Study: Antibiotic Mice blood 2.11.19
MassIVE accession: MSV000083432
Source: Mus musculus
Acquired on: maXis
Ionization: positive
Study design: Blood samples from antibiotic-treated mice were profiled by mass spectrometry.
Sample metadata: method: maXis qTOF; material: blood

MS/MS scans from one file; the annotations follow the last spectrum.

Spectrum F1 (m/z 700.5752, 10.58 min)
109.0991 5
135.1164 8 C10H15+
147.1138 5
184.0733 54
185.0753 6
252.2664 10 C17H34N+
264.2674 100 C18H34N+
265.2720 17
282.2802 7 C18H36NO+
335.2192 18 C20H31O4+
369.3493 32 C27H45+
370.3578 13
520.5062 11 C34H66NO2+
682.5825 5
Spectrum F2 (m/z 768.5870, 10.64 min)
155.1084 7
164.0130 6
184.0726 100
197.9526 5
281.1012 6
339.2921 6
343.3267 5
369.3544 11
383.3351 7
435.2859 8 C22H44O6P+
454.2968 5
Spectrum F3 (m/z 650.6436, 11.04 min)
105.0722 5
142.9405 4
160.9821 5
163.0820 5
163.9050 4
164.9228 8
239.0407 5
252.2656 13
264.2672 100 C18H34N+
265.2330 4
265.2707 21
282.2752 13
369.3462 8
615.6177 5
Spectrum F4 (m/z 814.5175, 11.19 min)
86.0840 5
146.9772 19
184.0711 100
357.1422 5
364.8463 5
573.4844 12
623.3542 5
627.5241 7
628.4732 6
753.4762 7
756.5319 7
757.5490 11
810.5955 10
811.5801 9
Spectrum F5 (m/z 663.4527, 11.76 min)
383.1295 4
383.1562 4
439.2054 33 C26H32O4P+
440.2152 6
495.1935 6
495.2637 100 C30H40O4P+
496.2687 28
551.3290 61 C34H48O4P+
552.3314 29
553.3516 7
607.3212 4
607.3928 35 C38H56O4P+
608.3976 22
663.4523 8 C42H64O4P+ (precursor)
Spectrum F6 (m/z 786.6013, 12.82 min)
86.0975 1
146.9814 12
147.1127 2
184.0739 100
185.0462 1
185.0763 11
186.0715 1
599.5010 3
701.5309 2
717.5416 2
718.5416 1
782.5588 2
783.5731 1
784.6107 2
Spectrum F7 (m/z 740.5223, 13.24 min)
121.0974 6
137.1353 7
163.1489 6 C12H19+
177.1620 7 C13H21+
184.0724 100
185.0772 22
186.0762 19
189.1703 7
264.2384 8
319.2532 8
369.3518 10 C27H45+
599.4989 43 C39H67O4+
600.5004 13
601.5166 7 C39H69O4+

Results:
F1 (700.5752): Head-group and chain ions give hexosylceramide: HexCer 18:1;O2/16:0, C40H77NO8, [M+H]+.
F2 (768.5870): Lipid: PC O-36:4 (C44H82NO7P, [M+H]+).
F3 (650.6436): Head-group and chain ions give ceramide: Cer 18:1;O2/24:0, C42H83NO3, [M+H]+.
F4 (814.5175): No annotation.
F5 (663.4527): Tris(2,4-di-tert-butylphenyl)phosphate, C42H63O4P, [M+H]+, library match (level 2). SMILES CC(C)(C)c1ccc(OP(=O)(Oc2ccc(C(C)(C)C)cc2C(C)(C)C)Oc2ccc(C(C)(C)C)cc2C(C)(C)C)c(C(C)(C)C)c1
F6 (786.6013): Composition C44H85NO8P+; not identified further. (p = 1.00)
F7 (740.5223): Composition C41H75NO8P+; not identified further. (p = 0.99)
